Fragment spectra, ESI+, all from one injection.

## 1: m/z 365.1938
263.126, 0.5% <C13H20NaO4+>
289.141, 1.0% <C15H22NaO4+ loss of C3H8O2>
293.202, 1.3%
303.194, 0.8% <C17H28NaO3+ loss of CH2O3>
307.152, 11.2% <C15H24NaO5+ loss of C3H6O>
321.169, 1.1%
329.173, 0.7%
347.183, 10.1% <C18H28NaO5+ loss of H2O>
365.194, 100.0% <C18H30NaO6+ (precursor)>
Call: Ion C18H30NaO6+, likely [M+Na]+ of C18H30O6; structure open. (p = 0.98). It comes off at 5.4 min.
Candidates for C18H30O6 [M+Na]+, with the chance of each: 2,3-Dinor-TXB2 (LMFA03030003), CCCCCC(O)C=CC1OC(O)CC(O)C1CC=CCC(=O)O (6%); 2,3-Dinor-6-keto-prostaglandin F1 a, CCCCCC(O)C=CC1C(O)CC(O)C1CC(=O)CCC(=O)O (5%); other (89%)

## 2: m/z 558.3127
83.049, 6.3% <C5H7O+>
87.044, 11.2% <C4H7O2+>
89.060, 41.1% <C4H9O2+>
99.044, 2.4%
101.060, 16.3% <C5H9O2+>
103.039, 22.9% <C4H7O3+>
103.075, 2.5%
111.044, 41.7% <C6H7O2+>
129.055, 35.0% <C6H9O3+>
131.070, 4.9% <C6H11O3+>
133.086, 28.2%
137.060, 3.6%
147.065, 17.8% <C6H11O4+>
155.070, 42.2% <C8H11O3+>
163.097, 3.1%
173.081, 100.0% <C8H13O4+>
175.097, 3.5%
177.112, 4.9% <C8H17O4+>
183.102, 11.2% <C10H15O3+>
199.096, 2.5%
201.112, 52.3% <C10H17O4+>
217.107, 27.9% <C10H17O5+>
227.128, 16.2% <C12H19O4+>
245.139, 8.2% <C12H21O5+>
261.133, 20.3% <C12H21O6+>
289.165, 4.6% <C14H25O6+>
303.144, 7.4% <C14H23O7+>
305.160, 7.3% <C14H25O7+>
341.181, 2.6%
347.170, 6.9%
349.186, 4.0%
391.196, 4.4%
393.212, 3.5%
435.222, 3.1%
479.248, 2.5%
523.275, 12.7% <C24H43O12+ loss of H2O + NH3>
Call: Ion C24H48NO13+, likely [M+NH4]+ of C24H44O13; structure open. Likely class: Carboxylic acids and derivatives. (p = 0.97). It comes off at 6.1 min.

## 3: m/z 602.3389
83.049, 7.5% <C5H7O+>
87.044, 14.3% <C4H7O2+>
89.060, 55.7% <C4H9O2+>
99.044, 2.4%
101.060, 18.0% <C5H9O2+>
103.039, 25.8% <C4H7O3+>
103.075, 2.7%
111.044, 44.3% <C6H7O2+>
129.055, 36.5% <C6H9O3+>
131.070, 5.8% <C6H11O3+>
133.086, 34.5%
137.060, 3.6%
147.065, 18.8% <C6H11O4+>
155.070, 44.9% <C8H11O3+>
163.097, 3.4%
173.081, 100.0% <C8H13O4+>
175.096, 3.3%
177.112, 6.6% <C8H17O4+>
183.102, 12.9% <C10H15O3+>
199.097, 3.0%
201.112, 54.2% <C10H17O4+>
217.107, 29.4% <C10H17O5+>
227.128, 17.2% <C12H19O4+>
245.139, 7.2% <C12H21O5+>
261.133, 20.6% <C12H21O6+>
289.165, 4.1% <C14H25O6+>
303.144, 7.5% <C14H23O7+>
305.160, 8.5% <C14H25O7+>
347.170, 7.7%
349.186, 2.3%
385.207, 2.1%
391.196, 3.6%
393.213, 1.7%
435.223, 2.7%
479.248, 2.2%
567.301, 8.1% <C26H47O13+ loss of H2O + NH3>
Call: Ion C26H52NO14+, likely [M+NH4]+ of C26H48O14; structure open. Likely class: Carboxylic acids and derivatives. (p = 0.99). It comes off at 6.2 min.

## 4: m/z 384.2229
87.044, 38.4% <C4H7O2+>
89.060, 55.8% <C4H9O2+>
99.044, 1.8%
103.039, 100.0% <C4H7O3+>
103.075, 5.7% <C5H11O2+>
107.071, 1.4%
115.075, 1.8%
121.086, 4.0%
131.070, 15.7% <C6H11O3+>
133.086, 39.0%
147.065, 13.0% <C6H11O4+>
149.060, 1.8%
163.097, 4.8% <C7H15O4+>
173.081, 1.5%
175.097, 7.2% <C8H15O4+>
177.112, 9.9% <C8H17O4+>
191.091, 7.7% <C8H15O5+>
207.123, 4.4% <C9H19O5+>
219.123, 1.2%
221.138, 1.1%
235.118, 4.6% <C10H19O6+>
251.149, 2.2%
253.165, 1.1%
269.159, 1.4%
279.144, 3.0%
339.202, 4.6% <C15H31O8+ loss of CH3NO>
367.197, 8.1% <C16H31O9+ loss of NH3>
384.223, 29.2% <C16H34NO9+ (precursor)>
Call: Ion C16H34NO9+, likely [M+NH4]+ of C16H30O9; structure open. (p = 0.93). It comes off at 4.4 min.
Candidates for C16H30O9 [M+NH4]+, with the chance of each: O=C1COCCOCCOCCOCCOCCOCCOCCO1 (in silico) (19%); other (81%)

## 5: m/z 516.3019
83.049, 4.2% <C5H7O+>
85.065, 1.5%
87.044, 25.0% <C4H7O2+>
89.060, 74.1% <C4H9O2+>
99.044, 5.4% <C5H7O2+>
101.060, 4.2% <C5H9O2+>
103.039, 39.2% <C4H7O3+>
103.075, 2.4%
111.044, 14.6% <C6H7O2+>
113.060, 1.7%
121.086, 1.8%
127.075, 3.0%
129.055, 5.5% <C6H9O3+>
131.070, 7.8% <C6H11O3+>
133.086, 47.5%
137.060, 3.0%
147.065, 5.7% <C6H11O4+>
155.070, 55.8% <C8H11O3+>
173.081, 100.0% <C8H13O4+>
175.097, 3.6%
177.112, 9.9% <C8H17O4+>
191.091, 3.5%
199.096, 2.5%
207.123, 1.9%
217.107, 20.7% <C10H17O5+>
221.138, 2.0%
235.118, 2.0%
261.133, 20.1% <C12H21O6+>
305.160, 8.7%
349.186, 4.6%
371.228, 6.6% <C16H35O9+>
393.211, 2.4%
437.239, 2.2%
481.265, 11.1% <C22H41O11+ loss of H2O + NH3>
499.276, 2.6%
516.302, 11.5% <C22H46NO12+ (precursor)>
Call: Ion C22H46NO12+, likely [M+NH4]+ of C22H42O12; structure open. (p = 0.94). It comes off at 5.1 min.
Candidates for C22H42O12 [M+NH4]+, with the chance of each: O=C(O)CCCCC(=O)OCCOCCOCCOCCOCCOCCOCCOCCO (30%); other (70%)

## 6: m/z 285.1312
81.070, 17.9% <C6H9+>
84.960, 5.9%
93.070, 9.4% <C7H9+>
95.086, 18.1% <C7H11+>
107.085, 7.3% <C8H11+>
109.101, 3.5%
119.086, 5.9% <C9H11+>
121.101, 5.3% <C9H13+>
123.080, 18.5% <C8H11O+>
135.117, 3.4%
137.132, 100.0% <C10H17+>
139.075, 21.8% <C8H11O2+>
147.080, 15.2% <C10H11O+>
163.112, 14.8% <C11H15O+>
165.091, 76.2% <C10H13O2+>
175.075, 5.5% <C11H11O2+>
175.148, 9.2%
177.164, 3.5%
181.122, 7.8% <C11H17O2+>
185.012, 12.4%
193.086, 44.6% <C11H13O3+ loss of CH9NaO3>
195.138, 18.0%
203.023, 12.9%
203.143, 28.1%
209.117, 8.7% <C12H17O3+ loss of H5NaO3>
211.096, 94.9% <C11H15O4+ loss of CH7NaO2>
221.154, 15.8%
223.133, 3.8%
227.128, 50.7% <C12H19O4+ loss of H3NaO2>
231.138, 4.8%
239.059, 4.4%
241.144, 8.2%
249.149, 20.7%
257.070, 10.9%
267.159, 22.9%
285.131, 92.3% <C12H22NaO6+ (precursor)>
Call: Ion C12H22NaO6+, likely [M+Na]+ of C12H22O6; structure open. This ion alone may not settle the call. (p = 0.92). It comes off at 6.2 min.

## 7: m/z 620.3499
87.044, 4.0% <C4H7O2+>
89.060, 20.9% <C4H9O2+>
101.060, 1.6%
103.039, 1.0%
103.075, 2.0%
117.055, 100.0% <C5H9O3+>
117.091, 1.5%
131.070, 1.0%
133.086, 13.7%
147.102, 1.6%
161.081, 8.9% <C7H13O4+>
177.112, 2.5%
620.348, 2.7% <C26H54NO15+ (precursor)>
Call: Ion C26H54NO15+, likely [M+NH4]+ of C26H50O15; structure open. Likely class: Carboxylic acids and derivatives. (p = 0.99). It comes off at 6.0 min.
Candidates for C26H50O15 [M+NH4]+, with the chance of each: COC(=O)COCCOCCOCCOCCOCCOCCOCCOCCOCCOCCOCC(=O)OC (45%); O=C(O)CCOCCOCCOCCOCCOCCOCCOCCOCCOCCOCCOCCC(=O)O (24%); other (31%)

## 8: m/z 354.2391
82.065, 3.0%
83.086, 7.1% <C6H11+>
85.065, 2.2%
87.044, 4.2% <C4H7O2+>
89.060, 7.0%
99.044, 15.2% <C5H7O2+>
100.112, 53.4% <C6H14N+>
101.060, 2.0%
103.039, 6.7% <C4H7O3+>
110.060, 3.8%
111.044, 1.9%
114.091, 2.4%
117.055, 4.5% <C5H9O3+>
127.087, 8.5% <C6H11N2O+>
128.071, 2.2%
129.091, 1.9%
133.086, 5.7%
139.087, 18.2% <C7H11N2O+>
143.071, 1.9%
151.076, 3.0%
169.086, 1.9%
173.081, 1.8%
182.154, 3.4%
187.097, 13.0% <C9H15O4+>
209.101, 1.9%
209.165, 100.0% <C12H21N2O+>
210.149, 17.7% <C12H20NO2+>
226.192, 11.3% <C12H24N3O+>
227.176, 3.2%
228.160, 12.2% <C12H22NO3+>
231.122, 2.5%
308.234, 1.9%
319.176, 2.1%
336.228, 61.2% <C18H30N3O3+ loss of H2O>
337.128, 2.0%
354.241, 8.9% <C18H32N3O4+ (precursor)>
Call: Composition C18H32N3O4+; not identified further. (p = 0.99). It comes off at 4.9 min.

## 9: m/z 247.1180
83.049, 10.5% <C5H7O+>
87.044, 7.0% <C4H7O2+>
97.065, 4.3% <C6H9O+>
101.060, 100.0% <C5H9O2+>
111.044, 56.2% <C6H7O2+>
113.060, 2.3%
115.075, 28.0% <C6H11O2+>
124.087, 6.8%
129.055, 31.9% <C6H9O3+>
143.070, 31.8% <C7H11O3+>
147.065, 9.4% <C6H11O4+>
161.081, 33.4% <C7H13O4+ loss of C4H6O2>
247.114, 1.2%
Call: Ion C11H19O6+, likely [M+H]+ of C11H18O6; structure open. (p = 0.92). It comes off at 5.9 min.

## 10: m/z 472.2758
83.049, 3.9%
85.065, 3.7%
87.044, 30.1% <C4H7O2+>
89.060, 71.0% <C4H9O2+>
99.044, 6.2% <C5H7O2+>
100.112, 3.3%
101.060, 3.8%
103.039, 57.4% <C4H7O3+>
103.075, 3.3%
111.044, 13.0% <C6H7O2+>
115.076, 4.4% <C6H11O2+>
129.055, 4.1% <C6H9O3+>
131.070, 11.5% <C6H11O3+>
133.086, 51.3%
147.065, 8.0% <C6H11O4+>
155.070, 45.9% <C8H11O3+>
173.081, 100.0% <C8H13O4+>
175.097, 5.0% <C8H15O4+>
177.112, 10.7% <C8H17O4+>
182.154, 3.0%
191.092, 4.9% <C8H15O5+>
207.123, 3.1%
210.149, 10.1% <C12H20NO2+>
217.107, 18.2% <C10H17O5+>
228.160, 3.2%
235.118, 3.3%
257.085, 5.4%
261.134, 18.8%
305.160, 7.9%
327.202, 8.6% <C14H31O8+>
349.186, 4.5%
405.122, 4.1%
437.239, 14.3% <C20H37O10+ loss of H2O + NH3>
454.329, 3.5%
455.249, 5.1% <C20H39O11+ loss of NH3>
472.275, 19.4% <C20H42NO11+ (precursor)>
Call: Ion C20H42NO11+, likely [M+NH4]+ of C20H38O11; structure open. (p = 0.98). It comes off at 5.0 min.

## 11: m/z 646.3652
83.049, 7.8% <C5H7O+>
87.044, 17.2% <C4H7O2+>
89.060, 69.1% <C4H9O2+>
99.044, 3.5%
101.060, 17.9% <C5H9O2+>
103.039, 25.5% <C4H7O3+>
103.075, 2.4%
109.065, 2.1%
111.044, 48.1% <C6H7O2+>
127.075, 2.0%
129.055, 37.8% <C6H9O3+>
131.070, 6.2% <C6H11O3+>
133.086, 43.6%
137.060, 4.9% <C8H9O2+>
147.065, 18.8% <C6H11O4+>
155.070, 43.0% <C8H11O3+>
163.097, 3.4%
173.081, 100.0% <C8H13O4+>
175.097, 4.2% <C8H15O4+>
177.112, 9.1% <C8H17O4+>
183.102, 11.7% <C10H15O3+>
199.096, 3.3%
201.112, 54.7% <C10H17O4+>
217.107, 27.1% <C10H17O5+>
221.138, 2.0%
227.128, 16.3% <C12H19O4+>
245.139, 7.3% <C12H21O5+>
261.134, 20.2% <C12H21O6+>
289.165, 3.9%
303.144, 8.8% <C14H23O7+>
305.160, 7.5% <C14H25O7+>
347.170, 7.6% <C16H27O8+>
349.186, 2.3%
391.197, 3.1%
435.224, 2.7%
611.329, 5.3% <C28H51O14+ loss of H2O + NH3>
Call: Ion C28H56NO15+, likely [M+NH4]+ of C28H52O15; structure open. Likely class: Carboxylic acids and derivatives. (p = 0.99). It comes off at 6.3 min.

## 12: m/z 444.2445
80.055, 1.4%
81.070, 1.6%
87.044, 7.7% <C4H7O2+>
89.060, 37.5% <C4H9O2+>
99.044, 1.5%
99.081, 6.0% <C6H11O+>
101.060, 6.0% <C5H9O2+>
103.039, 3.6%
103.075, 4.3% <C5H11O2+>
117.055, 100.0% <C5H9O3+>
127.075, 1.0%
131.070, 2.0%
133.086, 21.9%
145.086, 1.9%
147.102, 2.8%
161.081, 10.6% <C7H13O4+>
175.097, 1.0%
177.112, 5.7% <C8H17O4+>
205.107, 1.4%
249.134, 1.0%
283.175, 2.2%
381.250, 1.1%
409.243, 5.4%
444.245, 3.0% <C18H38NO11+ (precursor)>
Call: Ion C18H38NO11+, likely [M+NH4]+ of C18H34O11; structure open. Likely class: Carboxylic acids and derivatives. (p = 0.97). It comes off at 5.4 min.
Candidates for C18H34O11 [M+NH4]+, with the chance of each: COC(=O)COCCOCCOCCOCCOCCOCCOCC(=O)OC (49%); O=C(O)CCOCCOCCOCCOCCOCCOCCOCCC(=O)O (15%); COC(=O)CCOCCOCCOCCOCCOCCOCCOCC(=O)O (4%); other (32%)

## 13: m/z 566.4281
83.086, 1.8% <C6H11+>
96.081, 2.0% <C6H10N+>
100.112, 22.5% <C6H14N+>
111.044, 1.1% <C6H7O2+>
113.107, 1.0% <C6H13N2+>
114.091, 8.1% <C6H12NO+>
117.139, 1.0% <C6H17N2+>
126.091, 1.6% <C7H12NO+>
127.087, 0.9%
128.071, 1.4% <C6H10NO2+>
139.087, 1.5% <C7H11N2O+>
140.071, 0.8%
182.154, 4.1% <C11H20NO+>
195.149, 1.0% <C11H19N2O+>
196.170, 14.4% <C12H22NO+>
209.165, 16.7% <C12H21N2O+>
210.149, 13.0% <C12H20NO2+>
213.196, 7.4% <C12H25N2O+>
223.144, 2.0% <C12H19N2O2+>
226.192, 5.9% <C12H24N3O+>
227.176, 1.8% <C12H23N2O2+>
228.160, 3.4% <C12H22NO3+>
322.249, 11.5% <C18H32N3O2+>
323.233, 2.5% <C18H31N2O3+>
326.281, 2.9% <C18H36N3O2+>
336.229, 2.4% <C18H30N3O3+>
339.276, 4.0% <C18H35N4O2+>
340.260, 1.7% <C18H34N3O3+>
341.244, 2.1% <C18H33N2O4+>
421.355, 1.1%
435.333, 4.6% <C24H43N4O3+>
439.364, 6.2% <C24H47N4O3+>
449.313, 1.0% <C24H41N4O4+>
453.345, 1.3% <C24H45N4O4+>
548.417, 22.8% <C30H54N5O4+ loss of H2O>
566.428, 100.0% <C30H56N5O5+ (precursor)>
Call: Ion C30H56N5O5+, likely [M+H]+ of C30H55N5O5; structure open. Likely class: Lactams. (p = 0.93). It comes off at 5.0 min.

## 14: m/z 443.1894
81.070, 2.2% <C6H9+>
87.044, 3.3% <C4H7O2+>
89.060, 17.3% <C4H9O2+>
90.063, 1.1%
97.101, 0.8%
99.044, 23.9% <C5H7O2+>
99.080, 2.7% <C6H11O+>
100.047, 1.8%
101.060, 1.0% <C5H9O2+>
103.039, 2.0% <C4H7O3+>
103.075, 0.6%
107.070, 0.9%
117.055, 3.9% <C5H9O3+>
125.096, 1.2% <C8H13O+>
126.099, 0.6%
127.075, 1.0%
131.070, 1.2% <C6H11O3+>
133.086, 9.8%
134.089, 0.8%
143.070, 0.6%
143.107, 1.2% <C8H15O2+>
145.049, 0.8%
151.096, 0.6%
161.081, 0.9%
169.123, 2.2% <C10H17O2+>
170.126, 2.1%
177.112, 2.3% <C8H17O4+>
182.154, 0.6%
195.123, 0.7%
205.107, 0.6%
210.149, 0.9%
231.159, 0.6%
283.175, 0.6%
315.142, 0.8%
408.267, 0.8%
443.189, 100.0% <C19H32NaO10+ (precursor)>
Call: Ion C19H32NaO10+, likely [M+Na]+ of C19H32O10; structure open. This ion alone may not settle the call. (p = 0.91). It comes off at 6.3 min.

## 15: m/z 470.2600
83.049, 6.3% <C5H7O+>
87.044, 8.6% <C4H7O2+>
89.060, 16.4% <C4H9O2+>
101.060, 16.1% <C5H9O2+>
103.039, 17.8% <C4H7O3+>
103.075, 2.8%
111.044, 39.9% <C6H7O2+>
114.091, 3.2%
121.086, 6.7% <C5H13O3+>
129.055, 33.7% <C6H9O3+>
131.070, 7.5% <C6H11O3+>
133.086, 14.3%
147.065, 18.0% <C6H11O4+>
155.070, 38.2% <C8H11O3+>
163.096, 2.3%
173.081, 100.0% <C8H13O4+>
175.096, 1.9%
183.102, 11.9% <C10H15O3+>
199.096, 2.0%
201.112, 56.9% <C10H17O4+>
207.123, 10.6% <C9H19O5+>
217.107, 23.1% <C10H17O5+>
227.128, 12.8% <C12H19O4+>
235.118, 4.9% <C10H19O6+>
245.139, 10.3% <C12H21O5+>
253.128, 5.5% <C10H21O7+>
261.133, 24.8% <C12H21O6+>
289.165, 2.0%
303.144, 6.3%
305.160, 19.5% <C14H25O7+>
333.191, 2.3%
335.170, 4.0%
347.170, 6.0%
391.196, 3.1%
435.223, 31.1% <C20H35O10+ loss of H2O + NH3>
453.233, 2.9%
Call: Tentative composition C20H40NO11+. (p = 0.81). It comes off at 5.8 min.

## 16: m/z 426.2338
77.060, 2.8%
83.049, 8.4% <C5H7O+>
87.044, 22.0% <C4H7O2+>
89.060, 11.3% <C4H9O2+>
99.044, 1.6%
101.060, 20.1% <C5H9O2+>
103.039, 13.6% <C4H7O3+>
103.075, 5.0% <C5H11O2+>
107.071, 1.4%
111.044, 51.0% <C6H7O2+>
113.060, 1.2%
126.091, 1.5%
127.076, 1.5%
129.055, 44.5% <C6H9O3+>
131.071, 2.7%
133.086, 5.8%
147.065, 22.9% <C6H11O4+>
155.070, 43.8% <C8H11O3+>
163.097, 34.0% <C7H15O4+>
173.081, 100.0% <C8H13O4+>
183.102, 16.6% <C10H15O3+>
191.092, 7.5% <C8H15O5+>
199.097, 1.7%
201.112, 78.0% <C10H17O4+>
209.102, 11.5% <C8H17O6+>
217.107, 30.1% <C10H17O5+>
227.128, 9.0% <C12H19O4+>
245.139, 3.5%
261.134, 71.5% <C12H21O6+>
289.165, 10.0% <C14H25O6+>
291.144, 9.4% <C13H23O7+>
303.144, 4.0%
319.140, 2.7%
347.170, 3.4%
391.197, 48.6% <C18H31O9+ loss of H2O + NH3>
409.207, 3.0%
Call: Tentative composition C18H36NO10+. (p = 0.83). It comes off at 5.7 min.

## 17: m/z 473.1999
81.070, 2.9% <C6H9+>
87.044, 8.0% <C4H7O2+>
89.060, 30.0% <C4H9O2+>
90.063, 3.1%
93.070, 1.1%
95.049, 1.5% <C6H7O+>
95.086, 1.2% <C7H11+>
97.065, 1.7% <C6H9O+>
99.044, 4.9% <C5H7O2+>
99.081, 8.7% <C6H11O+>
100.084, 1.9%
102.068, 1.7%
103.039, 2.1% <C4H7O3+>
103.075, 1.2% <C5H11O2+>
109.065, 4.9% <C7H9O+>
114.091, 1.0%
117.055, 2.3% <C5H9O3+>
121.101, 1.0%
123.081, 2.7% <C8H11O+>
125.096, 1.0%
127.076, 2.9% <C7H11O2+>
131.070, 1.8% <C6H11O3+>
133.086, 19.1%
134.089, 3.0%
143.070, 1.3% <C7H11O3+>
149.096, 2.4% <C10H13O+>
159.117, 1.0%
175.097, 1.2% <C8H15O4+>
177.112, 4.2% <C8H17O4+>
237.148, 1.0%
273.185, 3.0% <C18H25O2+>
291.196, 11.8% <C18H27O3+>
292.199, 1.2%
345.152, 1.4% <C14H26NaO8+>
456.289, 3.9%
473.200, 100.0% <C20H34NaO11+ (precursor)>
Call: Ion C20H34NaO11+, likely [M+Na]+ of C20H34O11; structure open. Likely class: Carboxylic acids and derivatives. This ion alone may not settle the call. (p = 0.92). It comes off at 6.1 min.

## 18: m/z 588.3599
83.049, 7.3% <C5H7O+>
85.065, 1.6%
87.044, 3.6%
89.023, 1.3%
89.060, 44.8% <C4H9O2+>
99.044, 1.5%
101.060, 15.6% <C5H9O2+>
109.065, 1.3%
111.044, 30.7% <C6H7O2+>
113.060, 1.2%
117.091, 1.4%
127.075, 2.9%
129.055, 15.9% <C6H9O3+>
133.086, 29.2%
137.060, 3.8%
139.112, 1.4%
147.065, 5.8% <C6H11O4+>
155.070, 96.5% <C8H11O3+>
173.081, 95.9% <C8H13O4+>
177.112, 6.4% <C8H17O4+>
183.102, 1.9%
199.096, 2.9%
201.112, 1.8%
217.107, 22.6% <C10H17O5+>
227.128, 2.9%
245.139, 100.0% <C12H21O5+>
261.133, 22.6% <C12H21O6+>
305.160, 10.5% <C14H25O7+>
349.186, 4.2%
371.228, 3.5%
393.212, 3.0%
437.239, 1.6%
481.265, 8.5%
571.335, 1.4%
Call: Ion C26H54NO13+, likely [M+NH4]+ of C26H50O13; structure open. (p = 0.94). It comes off at 5.9 min.

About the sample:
Source given for the study: environmental samples
Mass spectrometer: Q Exactive
Study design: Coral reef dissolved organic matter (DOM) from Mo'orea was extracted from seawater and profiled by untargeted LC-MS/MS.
Method: Q Exactive LC-MS/MS, PPL extract
Setting: coral reef, Mo'orea
Material: seawater DOM (PPL extract)
Data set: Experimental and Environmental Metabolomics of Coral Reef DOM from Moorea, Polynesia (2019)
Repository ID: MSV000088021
